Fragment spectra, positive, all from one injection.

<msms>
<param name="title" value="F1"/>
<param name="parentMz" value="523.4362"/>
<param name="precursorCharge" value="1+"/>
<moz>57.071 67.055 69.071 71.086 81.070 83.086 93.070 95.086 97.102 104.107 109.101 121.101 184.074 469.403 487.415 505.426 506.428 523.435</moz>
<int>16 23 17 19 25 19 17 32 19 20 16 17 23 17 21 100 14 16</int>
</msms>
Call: The ion is best explained as C32H59O5+. RT = 470 s.
Peaks: 57.071 C4H9+; 67.055 C5H7+; 69.071 C5H9+; 71.086 C5H11+; 81.070 C6H9+; 83.086 C6H11+; 93.070 C7H9+; 95.086 C7H11+; 97.102 C7H13+; 109.101 C8H13+; 121.101 C9H13+; 184.074 C9H12O4+•; 487.415 C32H55O3+; 505.426 C32H57O4+; 523.435 precursor

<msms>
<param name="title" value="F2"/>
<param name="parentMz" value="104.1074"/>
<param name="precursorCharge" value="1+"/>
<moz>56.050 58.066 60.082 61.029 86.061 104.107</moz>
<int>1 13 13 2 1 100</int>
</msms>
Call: C5H14NO, seen as [M]+; assigned to Choline, C[N+](C)(C)CCO. Class: Organonitrogen compounds. RT = 94 s.
Peaks: 56.050 C3H6N+; 58.066 C3H8N+ dimethyliminium; 60.082 C3H10N+ protonated trimethylamine; 104.107 precursor
Structure candidates for C5H14NO [M]+, most likely first: Choline, C[N+](C)(C)CCO, p=91%; something else, p=9%

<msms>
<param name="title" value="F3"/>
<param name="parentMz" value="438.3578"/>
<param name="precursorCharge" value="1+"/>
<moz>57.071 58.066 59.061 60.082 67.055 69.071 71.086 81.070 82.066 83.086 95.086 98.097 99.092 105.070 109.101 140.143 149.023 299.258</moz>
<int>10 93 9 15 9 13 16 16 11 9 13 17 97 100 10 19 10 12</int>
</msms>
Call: Ion formula C26H48NO4+; adduct and structure open. RT = 289 s.
Peaks: 57.071 C4H9+; 67.055 C5H7+; 69.071 C5H9+; 71.086 C5H11+; 81.070 C6H9+; 83.086 C6H11+; 95.086 C7H11+; 105.070 C8H9+; 109.101 C8H13+; 149.023 C8H5O3+

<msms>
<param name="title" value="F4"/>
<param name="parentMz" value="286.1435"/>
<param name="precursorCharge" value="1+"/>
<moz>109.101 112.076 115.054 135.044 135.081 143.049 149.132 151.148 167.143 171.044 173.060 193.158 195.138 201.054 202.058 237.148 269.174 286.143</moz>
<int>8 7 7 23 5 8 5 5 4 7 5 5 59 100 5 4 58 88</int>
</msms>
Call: Ion formula C17H20NO3+; adduct and structure open. Class: Benzodioxoles. RT = 133 s.
Peaks: 109.101 C8H13+; 112.076 C6H10NO+; 115.054 C9H7+; 135.044 C8H7O2+; 135.081 C9H11O+; 143.049 C10H7O+; 149.132 C11H17+; 171.044 C11H7O2+; 173.060 C11H9O2+; 201.054 C12H9O3+; 286.143 precursor

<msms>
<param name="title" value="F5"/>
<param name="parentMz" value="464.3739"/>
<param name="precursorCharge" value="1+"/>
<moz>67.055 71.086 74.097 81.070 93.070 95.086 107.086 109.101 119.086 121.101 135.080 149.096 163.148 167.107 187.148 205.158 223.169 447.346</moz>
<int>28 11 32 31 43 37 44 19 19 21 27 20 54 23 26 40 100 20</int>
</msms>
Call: Ion formula probably C28H50NO4+. RT = 352 s.
Peaks: 67.055 C5H7+; 71.086 C5H11+; 74.097 C4H12N+; 81.070 C6H9+; 93.070 C7H9+; 95.086 C7H11+; 107.086 C8H11+; 109.101 C8H13+; 119.086 C9H11+; 121.101 C9H13+; 135.080 C9H11O+; 149.096 C10H13O+; 163.148 C12H19+; 167.107 C10H15O2+; 187.148 C14H19+; 223.169 C14H23O2+

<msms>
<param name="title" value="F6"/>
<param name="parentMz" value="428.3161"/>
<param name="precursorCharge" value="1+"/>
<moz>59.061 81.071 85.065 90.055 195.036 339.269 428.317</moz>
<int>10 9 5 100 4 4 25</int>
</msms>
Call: Ion formula C27H42NO3+; adduct and structure open. Class: Steroids and steroid derivatives. RT = 349 s.
Peaks: 81.071 C6H9+; 85.065 C5H9O+; 90.055 C3H8NO2+; 339.269 C24H35O+; 428.317 precursor
Structure candidates for C27H45NO5 [M+H-2H2O]+, most likely first: Ala-HDCA, CC(NC(=O)CCC(C)C1CCC2C3CC(O)C4CC(O)CCC4(C)C3CCC12C)C(=O)O (in silico), p=12%; COC1CCC2(C)C(C1)CC(O)C1C2CCC2(C)C(C(C)CCC(=O)NCC(=O)O)CCC12, p=10%; COC1CC2CC(O)CCC2(C)C2CCC3(C)C(C(C)CCC(=O)NCC(=O)O)CCC3C12, p=4%; something else, p=74%

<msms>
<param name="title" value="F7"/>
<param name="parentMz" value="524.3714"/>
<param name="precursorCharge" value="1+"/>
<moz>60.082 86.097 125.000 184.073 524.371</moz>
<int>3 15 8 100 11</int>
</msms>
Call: Ion formula C26H55NO7P+; adduct and structure open. Class: Glycerophospholipids. RT = 282 s.
Peaks: 86.097 C5H12N+; 125.000 C2H6O4P+; 184.073 C5H15NO4P+; 524.371 precursor

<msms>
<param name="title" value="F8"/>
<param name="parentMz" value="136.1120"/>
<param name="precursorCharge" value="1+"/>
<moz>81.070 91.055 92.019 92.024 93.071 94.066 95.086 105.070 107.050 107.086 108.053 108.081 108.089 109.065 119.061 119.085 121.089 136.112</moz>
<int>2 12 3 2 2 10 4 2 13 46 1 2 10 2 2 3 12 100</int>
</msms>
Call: Ion formula C9H14N+; adduct and structure open. RT = 170 s.
Peaks: 91.055 C7H7+; 93.071 C7H9+; 94.066 C6H8N+; 95.086 C7H11+; 105.070 C8H9+; 107.086 C8H11+; 108.081 C7H10N+; 119.085 C9H11+; 121.089 C8H11N+•; 136.112 precursor

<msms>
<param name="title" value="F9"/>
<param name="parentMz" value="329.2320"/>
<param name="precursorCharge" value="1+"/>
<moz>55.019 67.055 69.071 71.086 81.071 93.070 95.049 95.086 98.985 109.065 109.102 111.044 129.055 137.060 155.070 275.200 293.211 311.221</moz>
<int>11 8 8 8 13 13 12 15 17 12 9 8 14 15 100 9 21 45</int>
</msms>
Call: Ion formula C18H33O5+; adduct and structure open. RT = 178 s.
Peaks: 55.019 C3H3O+; 67.055 C5H7+; 69.071 C5H9+; 71.086 C5H11+; 81.071 C6H9+; 93.070 C7H9+; 95.049 C6H7O+; 95.086 C7H11+; 109.065 C7H9O+; 109.102 C8H13+; 111.044 C6H7O2+; 129.055 C6H9O3+; 137.060 C8H9O2+; 155.070 C8H11O3+

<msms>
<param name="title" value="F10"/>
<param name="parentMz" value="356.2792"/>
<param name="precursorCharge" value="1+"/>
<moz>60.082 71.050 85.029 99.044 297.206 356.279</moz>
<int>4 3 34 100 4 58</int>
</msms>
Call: Ion formula C20H38NO4+; adduct and structure open. Class: Fatty Acyls. RT = 128 s.
Peaks: 85.029 C4H5O2+; 99.044 C5H7O2+; 356.279 precursor

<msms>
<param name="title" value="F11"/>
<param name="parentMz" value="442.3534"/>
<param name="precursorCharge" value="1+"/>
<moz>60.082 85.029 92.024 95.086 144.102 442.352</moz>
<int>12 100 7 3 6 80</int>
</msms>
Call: CAR 18:1;O, C25H47NO5, [M+H]+; acylcarnitine by its class-specific fragments. RT = 194 s.
Peaks: 60.082 C3H10N+; 85.029 C4H5O2+; 144.102 C7H14NO2+; 442.352 precursor

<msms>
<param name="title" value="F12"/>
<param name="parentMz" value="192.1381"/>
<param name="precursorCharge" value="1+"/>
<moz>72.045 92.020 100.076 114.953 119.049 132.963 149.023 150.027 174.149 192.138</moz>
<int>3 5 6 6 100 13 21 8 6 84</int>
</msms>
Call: Ion formula C12H18NO+; adduct and structure open. RT = 132 s.
Peaks: 100.076 C5H10NO+; 119.049 C8H7O+; 192.138 precursor

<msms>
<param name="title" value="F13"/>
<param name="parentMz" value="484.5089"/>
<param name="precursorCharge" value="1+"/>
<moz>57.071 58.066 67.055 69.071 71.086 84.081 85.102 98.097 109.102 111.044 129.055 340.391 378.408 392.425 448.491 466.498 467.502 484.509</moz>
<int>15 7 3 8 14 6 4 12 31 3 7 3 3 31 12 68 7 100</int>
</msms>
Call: Likely formula C31H65NO2 ([M+H]+, ion C31H66NO2+). RT = 520 s.
Peaks: 57.071 C4H9+; 58.066 C3H8N+; 67.055 C5H7+; 69.071 C5H9+; 71.086 C5H11+; 84.081 C5H10N+; 85.102 C6H13+; 98.097 C6H12N+; 109.102 C8H13+; 466.498 C31H64NO+; 484.509 precursor

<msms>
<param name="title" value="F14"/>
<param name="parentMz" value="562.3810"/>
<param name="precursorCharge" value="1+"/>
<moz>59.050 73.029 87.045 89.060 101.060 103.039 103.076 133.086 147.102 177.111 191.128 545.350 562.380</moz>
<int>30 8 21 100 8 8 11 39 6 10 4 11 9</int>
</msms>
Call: Likely formula C25H52O12 ([M+NH4]+, ion C25H56NO12+). Class: Organooxygen compounds. RT = 106 s.
Peaks: 59.050 C3H7O+; 73.029 C3H5O2+; 87.045 C4H7O2+; 89.060 C4H9O2+; 101.060 C5H9O2+; 103.039 C4H7O3+; 103.076 C5H11O2+; 133.086 C6H13O3+; 147.102 C7H15O3+; 562.380 precursor
Structure candidates for C25H52O12 [M+NH4]+, most likely first: CC(C)OCCOCCOCCOCCOCCOCCOCCOCCOCCOCCOCCO, p=6%; CCOCCOCCOCCOCCOCCOCCOCCOCCOCCOCCOCCOC, p=5%; CC(COCCOCCOCCOCCOCCO)OCC(C)OCC(C)OCCOCCOCCO (in silico), p=4%; something else, p=85%

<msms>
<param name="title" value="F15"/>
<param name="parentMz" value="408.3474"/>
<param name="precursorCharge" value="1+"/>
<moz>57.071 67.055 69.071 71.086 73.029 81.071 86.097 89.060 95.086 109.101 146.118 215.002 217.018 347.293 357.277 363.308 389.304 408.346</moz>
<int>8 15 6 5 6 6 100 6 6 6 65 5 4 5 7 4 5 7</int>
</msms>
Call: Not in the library, but it fragments like FA 18:2 amide of leucine offset by +14.0157 = +CH2. So [M+H]+ of C25H45NO3. Reads as one more CH2 (methylated form or homolog). The formula is firmer than the structure. RT = 355 s.
Peaks: 57.071 C4H9+; 67.055 C5H7+; 69.071 C5H9+; 71.086 C5H11+; 81.071 C6H9+; 86.097 C5H12N+; 95.086 C7H11+; 109.101 C8H13+; 146.118 C7H16NO2+; 408.346 precursor

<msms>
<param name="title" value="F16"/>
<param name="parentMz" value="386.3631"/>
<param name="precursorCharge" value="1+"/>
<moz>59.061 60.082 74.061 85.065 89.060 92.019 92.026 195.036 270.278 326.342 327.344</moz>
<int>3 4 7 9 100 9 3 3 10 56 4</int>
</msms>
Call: Ion formula C23H48NO3+; adduct and structure open. RT = 562 s.
Peaks: 74.061 C3H8NO+; 85.065 C5H9O+; 326.342 C21H44NO+

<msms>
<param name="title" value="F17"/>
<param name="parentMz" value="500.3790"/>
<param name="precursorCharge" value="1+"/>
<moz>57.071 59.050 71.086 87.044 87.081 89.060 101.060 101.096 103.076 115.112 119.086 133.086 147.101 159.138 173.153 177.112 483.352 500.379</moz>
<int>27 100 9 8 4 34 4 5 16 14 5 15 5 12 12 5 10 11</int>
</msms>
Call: Likely formula C24H50O9 ([M+NH4]+, ion C24H54NO9+). Class: Organooxygen compounds. RT = 135 s.
Peaks: 57.071 C4H9+; 59.050 C3H7O+; 71.086 C5H11+; 87.044 C4H7O2+; 87.081 C5H11O+; 89.060 C4H9O2+; 101.096 C6H13O+; 103.076 C5H11O2+; 115.112 C7H15O+; 119.086 C9H11+; 133.086 C6H13O3+; 159.138 C9H19O2+; 173.153 C10H21O2+; 177.112 C8H17O4+; 500.379 precursor

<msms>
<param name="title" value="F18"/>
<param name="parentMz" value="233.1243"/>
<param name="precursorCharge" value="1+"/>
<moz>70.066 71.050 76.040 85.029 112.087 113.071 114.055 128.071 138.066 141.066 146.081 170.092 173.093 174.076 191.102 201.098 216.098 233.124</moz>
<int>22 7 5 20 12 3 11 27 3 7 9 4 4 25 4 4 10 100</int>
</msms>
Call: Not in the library, but it fragments like 3-hydroxybutyroyl arginine (CC(O)CC(=O)NC(=N)NCCCC(N)C(=O)O) offset by -28.0313 = -C2H4. So [M+H]+ of C8H16N4O4. The formula is firmer than the structure. RT = 96 s.
Peaks: 70.066 C4H8N+; 71.050 C4H7O+; 76.040 C2H6NO2+; 85.029 C4H5O2+; 112.087 C5H10N3+; 113.071 C5H9N2O+; 114.055 C5H8NO2+; 128.071 C6H10NO2+; 138.066 C6H8N3O+; 141.066 C6H9N2O2+; 146.081 C6H12NO3+; 173.093 C7H13N2O3+; 174.076 C7H12NO4+; 191.102 C7H15N2O4+; 216.098 C8H14N3O4+; 233.124 precursor

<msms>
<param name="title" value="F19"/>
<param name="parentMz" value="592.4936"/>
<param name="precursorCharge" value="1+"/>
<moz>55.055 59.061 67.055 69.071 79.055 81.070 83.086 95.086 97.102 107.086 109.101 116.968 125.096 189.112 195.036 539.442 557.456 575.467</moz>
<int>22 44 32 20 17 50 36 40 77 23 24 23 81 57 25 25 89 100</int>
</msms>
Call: Ion formula probably C36H66NO5+. RT = 527 s.
Peaks: 55.055 C4H7+; 67.055 C5H7+; 69.071 C5H9+; 79.055 C6H7+; 81.070 C6H9+; 83.086 C6H11+; 95.086 C7H11+; 97.102 C7H13+; 107.086 C8H11+; 109.101 C8H13+; 125.096 C8H13O+; 189.112 C9H17O4+; 557.456 C36H61O4+; 575.467 C36H63O5+

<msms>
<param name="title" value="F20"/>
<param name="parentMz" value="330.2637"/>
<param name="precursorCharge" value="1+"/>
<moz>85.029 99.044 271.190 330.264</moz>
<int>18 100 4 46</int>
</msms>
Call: Ion formula C18H36NO4+; adduct and structure open. Class: Fatty Acyls. RT = 126 s.
Peaks: 85.029 C4H5O2+; 99.044 C5H7O2+; 330.264 precursor

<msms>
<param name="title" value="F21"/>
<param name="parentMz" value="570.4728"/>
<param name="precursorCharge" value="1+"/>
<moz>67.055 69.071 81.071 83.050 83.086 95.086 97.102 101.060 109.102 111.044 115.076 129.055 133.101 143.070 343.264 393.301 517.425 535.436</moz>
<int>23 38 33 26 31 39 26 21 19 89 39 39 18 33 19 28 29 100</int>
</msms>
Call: Best formula C33H60O6 as [M+NH4]+; not identified further. RT = 419 s.
Peaks: 67.055 C5H7+; 69.071 C5H9+; 81.071 C6H9+; 83.050 C5H7O+; 83.086 C6H11+; 95.086 C7H11+; 97.102 C7H13+; 101.060 C5H9O2+; 109.102 C8H13+; 111.044 C6H7O2+; 115.076 C6H11O2+; 129.055 C6H9O3+; 133.101 C10H13+; 143.070 C7H11O3+; 517.425 C33H57O4+; 535.436 C33H59O5+

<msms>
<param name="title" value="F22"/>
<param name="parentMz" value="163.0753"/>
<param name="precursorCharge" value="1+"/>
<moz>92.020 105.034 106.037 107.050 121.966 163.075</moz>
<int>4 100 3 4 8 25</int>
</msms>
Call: Ion formula C10H11O2+; adduct and structure open. RT = 158 s.
Peaks: 105.034 C7H5O+; 107.050 C7H7O+; 163.075 precursor
Structure candidates for C10H10O2 [M+H]+, most likely first: Benzoylacetone, CC(=O)CC(=O)c1ccccc1, p=48%; Allyl benzoate, C=CCOC(=O)c1ccccc1, p=10%; something else, p=42%

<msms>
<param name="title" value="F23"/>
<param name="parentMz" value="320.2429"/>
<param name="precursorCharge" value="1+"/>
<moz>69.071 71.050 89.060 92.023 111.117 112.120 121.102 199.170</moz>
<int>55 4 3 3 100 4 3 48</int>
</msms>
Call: Ion formula C16H34NO5+; adduct and structure open. RT = 153 s.
Peaks: 69.071 C5H9+; 111.117 C8H15+; 199.170 C12H23O2+

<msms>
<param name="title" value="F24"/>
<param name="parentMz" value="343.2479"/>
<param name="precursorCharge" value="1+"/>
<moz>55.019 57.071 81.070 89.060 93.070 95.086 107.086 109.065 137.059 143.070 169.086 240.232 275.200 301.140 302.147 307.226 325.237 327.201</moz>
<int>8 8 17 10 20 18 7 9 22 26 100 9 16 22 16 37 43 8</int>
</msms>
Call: Likely formula C19H34O5 ([M+H]+, ion C19H35O5+). RT = 181 s.
Peaks: 55.019 C3H3O+; 57.071 C4H9+; 81.070 C6H9+; 93.070 C7H9+; 95.086 C7H11+; 107.086 C8H11+; 109.065 C7H9O+; 137.059 C8H9O2+; 143.070 C7H11O3+; 169.086 C9H13O3+

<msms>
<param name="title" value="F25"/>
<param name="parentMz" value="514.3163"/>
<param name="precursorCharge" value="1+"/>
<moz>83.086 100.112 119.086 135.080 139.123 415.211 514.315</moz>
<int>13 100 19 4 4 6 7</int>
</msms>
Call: Ion formula probably C30H44NO6+. RT = 125 s.
Peaks: 83.086 C6H11+; 100.112 C6H14N+; 119.086 C9H11+; 514.315 precursor

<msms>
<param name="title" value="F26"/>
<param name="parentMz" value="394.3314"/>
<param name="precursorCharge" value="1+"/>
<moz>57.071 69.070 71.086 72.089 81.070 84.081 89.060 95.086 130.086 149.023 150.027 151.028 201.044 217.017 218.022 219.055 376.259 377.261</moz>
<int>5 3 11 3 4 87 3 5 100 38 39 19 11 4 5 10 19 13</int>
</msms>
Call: Ion formula C24H44NO3+; adduct and structure open. Class: Carboxylic acids and derivatives. RT = 361 s.
Peaks: 57.071 C4H9+; 71.086 C5H11+; 84.081 C5H10N+; 95.086 C7H11+; 130.086 C6H12NO2+

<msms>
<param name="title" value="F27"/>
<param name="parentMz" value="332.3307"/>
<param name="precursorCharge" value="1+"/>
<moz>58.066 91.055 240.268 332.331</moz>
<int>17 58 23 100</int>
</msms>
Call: [M]+ of C23H42N: Benzyl-dimethyl-tetradecylammonium, CCCCCCCCCCCCCC[N+](C)(C)Cc1ccccc1, or an isomer much like it. Class: Benzene and substituted derivatives. RT = 196 s.
Peaks: 58.066 C3H8N+; 91.055 C7H7+; 332.331 precursor
Structure candidates for C23H42N [M]+, most likely first: Benzyl-dimethyl-tetradecylammonium, CCCCCCCCCCCCCC[N+](C)(C)Cc1ccccc1, p=96%; something else, p=4%

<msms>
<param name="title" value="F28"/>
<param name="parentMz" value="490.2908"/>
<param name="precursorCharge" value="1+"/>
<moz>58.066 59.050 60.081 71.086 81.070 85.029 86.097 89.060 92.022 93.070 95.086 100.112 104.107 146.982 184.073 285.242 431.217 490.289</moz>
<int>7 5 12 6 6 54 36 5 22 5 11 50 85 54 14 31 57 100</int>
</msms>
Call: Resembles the [M+Na]+ spectrum of LPC 16:0 (m/z 518.3217); the precursor differs by -C2H4. Likely C22H46NO7P, observed as [M+Na]+. The formula is firmer than the structure. RT = 168 s.
Peaks: 58.066 C3H8N+; 60.081 C3H10N+; 71.086 C5H11+; 81.070 C6H9+; 86.097 C5H12N+; 93.070 C7H9+; 95.086 C7H11+; 104.107 C5H14NO+; 146.982 C2H5NaO4P+; 431.217 C19H37NaO7P+; 490.289 precursor

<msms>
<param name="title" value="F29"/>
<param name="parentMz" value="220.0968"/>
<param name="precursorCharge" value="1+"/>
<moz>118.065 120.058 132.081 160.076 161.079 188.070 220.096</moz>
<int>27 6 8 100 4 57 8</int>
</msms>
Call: Ion formula C12H14NO3+; adduct and structure open. RT = 111 s.
Peaks: 118.065 C8H8N+; 132.081 C9H10N+; 160.076 C10H10NO+; 188.070 C11H10NO2+; 220.096 precursor

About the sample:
Organism or sample type: Homo sapiens
Instrument: Q-Exactive MS
Study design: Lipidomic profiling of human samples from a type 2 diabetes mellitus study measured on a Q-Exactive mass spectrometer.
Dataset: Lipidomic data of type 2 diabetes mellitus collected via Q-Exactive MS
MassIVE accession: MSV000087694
